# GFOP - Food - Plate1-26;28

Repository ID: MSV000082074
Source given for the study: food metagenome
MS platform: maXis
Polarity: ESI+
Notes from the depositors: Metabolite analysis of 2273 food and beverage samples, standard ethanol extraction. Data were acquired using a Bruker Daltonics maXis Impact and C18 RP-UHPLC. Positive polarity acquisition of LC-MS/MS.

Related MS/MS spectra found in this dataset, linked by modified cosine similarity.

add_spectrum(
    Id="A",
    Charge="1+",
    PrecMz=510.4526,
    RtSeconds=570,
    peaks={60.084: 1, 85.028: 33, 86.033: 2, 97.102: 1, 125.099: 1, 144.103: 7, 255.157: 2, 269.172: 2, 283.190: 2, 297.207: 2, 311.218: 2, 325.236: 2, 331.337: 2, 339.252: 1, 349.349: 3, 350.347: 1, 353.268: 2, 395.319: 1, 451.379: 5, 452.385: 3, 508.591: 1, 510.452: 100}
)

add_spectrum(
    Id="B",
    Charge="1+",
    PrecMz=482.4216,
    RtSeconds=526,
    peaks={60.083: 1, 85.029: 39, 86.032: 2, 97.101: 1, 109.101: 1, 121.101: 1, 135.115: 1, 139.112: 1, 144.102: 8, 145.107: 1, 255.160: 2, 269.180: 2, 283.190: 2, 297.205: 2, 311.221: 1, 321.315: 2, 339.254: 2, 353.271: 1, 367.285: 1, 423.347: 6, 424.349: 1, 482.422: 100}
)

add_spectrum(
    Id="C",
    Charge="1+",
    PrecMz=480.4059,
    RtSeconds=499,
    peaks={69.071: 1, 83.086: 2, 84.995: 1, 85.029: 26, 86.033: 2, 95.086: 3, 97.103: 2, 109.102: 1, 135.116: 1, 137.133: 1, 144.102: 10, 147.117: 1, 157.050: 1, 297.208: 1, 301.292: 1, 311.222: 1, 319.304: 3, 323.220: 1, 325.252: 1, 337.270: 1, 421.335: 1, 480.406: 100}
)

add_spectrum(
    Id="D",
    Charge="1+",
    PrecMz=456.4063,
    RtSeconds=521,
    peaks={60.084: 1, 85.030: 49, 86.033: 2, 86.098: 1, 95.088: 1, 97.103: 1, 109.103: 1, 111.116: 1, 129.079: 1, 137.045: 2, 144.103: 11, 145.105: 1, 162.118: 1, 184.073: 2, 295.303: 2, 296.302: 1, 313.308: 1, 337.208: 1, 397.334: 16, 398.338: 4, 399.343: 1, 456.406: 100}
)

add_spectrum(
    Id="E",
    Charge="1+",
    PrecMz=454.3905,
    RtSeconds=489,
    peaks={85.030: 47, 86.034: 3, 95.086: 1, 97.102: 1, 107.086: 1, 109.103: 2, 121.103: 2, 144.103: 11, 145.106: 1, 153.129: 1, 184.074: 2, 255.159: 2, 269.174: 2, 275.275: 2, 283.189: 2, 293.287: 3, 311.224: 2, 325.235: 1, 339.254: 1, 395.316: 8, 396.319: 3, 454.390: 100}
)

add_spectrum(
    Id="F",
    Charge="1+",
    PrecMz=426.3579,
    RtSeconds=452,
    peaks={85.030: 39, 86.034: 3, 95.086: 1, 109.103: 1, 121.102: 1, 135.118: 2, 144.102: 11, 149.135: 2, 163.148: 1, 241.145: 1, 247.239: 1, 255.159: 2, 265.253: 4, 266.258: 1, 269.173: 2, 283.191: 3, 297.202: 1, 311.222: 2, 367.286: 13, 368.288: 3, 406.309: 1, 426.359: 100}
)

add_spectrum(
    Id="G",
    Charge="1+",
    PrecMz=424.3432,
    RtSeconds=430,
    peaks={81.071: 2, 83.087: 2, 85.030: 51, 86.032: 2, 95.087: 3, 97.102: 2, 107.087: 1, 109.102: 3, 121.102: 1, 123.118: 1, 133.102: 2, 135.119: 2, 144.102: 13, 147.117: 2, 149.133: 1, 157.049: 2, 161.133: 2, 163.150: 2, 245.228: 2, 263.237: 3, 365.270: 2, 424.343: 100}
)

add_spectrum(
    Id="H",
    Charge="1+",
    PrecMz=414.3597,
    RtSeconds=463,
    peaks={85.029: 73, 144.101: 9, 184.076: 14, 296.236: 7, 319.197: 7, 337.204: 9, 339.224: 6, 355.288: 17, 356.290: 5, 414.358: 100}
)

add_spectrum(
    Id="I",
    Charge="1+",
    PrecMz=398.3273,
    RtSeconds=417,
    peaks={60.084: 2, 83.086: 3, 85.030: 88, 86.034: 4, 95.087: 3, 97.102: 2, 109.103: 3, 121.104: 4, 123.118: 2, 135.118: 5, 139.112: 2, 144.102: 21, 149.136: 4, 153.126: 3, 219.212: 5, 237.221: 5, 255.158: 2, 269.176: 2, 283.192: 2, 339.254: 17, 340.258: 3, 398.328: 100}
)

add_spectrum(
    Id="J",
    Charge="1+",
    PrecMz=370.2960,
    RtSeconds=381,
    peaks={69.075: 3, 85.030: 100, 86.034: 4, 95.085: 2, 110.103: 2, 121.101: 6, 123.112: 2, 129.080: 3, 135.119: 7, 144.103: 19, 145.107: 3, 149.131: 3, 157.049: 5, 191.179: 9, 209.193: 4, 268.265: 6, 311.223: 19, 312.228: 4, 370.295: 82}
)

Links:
C = G +C4H8 (56.063)
G = I +C2H2 (26.016)
E = G +C2H6 (30.047)
F = G +H2 (2.015)
B = G +C4H10 (58.078)
A = I +C8H16 (112.125)
D = E +H2 (2.016)
E = J +C6H12 (84.095)
E = H +C3H4 (40.031)

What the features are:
C: acylcarnitine; CAR 22:2; C29H53NO4; [M+H]+. The chain is known only by its carbons and double bonds.
G: CAR 18:2, C25H45NO4, [M+H]+; acylcarnitine by its class-specific fragments. The chain is known only by its carbons and double bonds.
I: Fragments are those of a acylcarnitine. Mass fits CAR 16:1, C23H43NO4, as [M+H]+.
E: Fragments are those of a acylcarnitine. Mass fits CAR 20:1, C27H51NO4, as [M+H]+. Double-bond position and branching are not determined.
F: CAR 18:1, C25H47NO4, [M+H]+; acylcarnitine by its class-specific fragments.
B: [M+H]+ of CAR 22:1, C29H55NO4 (rule-based lipid annotation).
A: Level 3: CAR 24:1 | C31H59NO4 | [M+H]+.
D: [M+H]+ of CAR 20:0, C27H53NO4 (rule-based lipid annotation).
J: [M+H]+ of CAR 14:1, C21H39NO4 (rule-based lipid annotation).
H: Lipid: CAR 17:0 (C24H47NO4, [M+H]+).
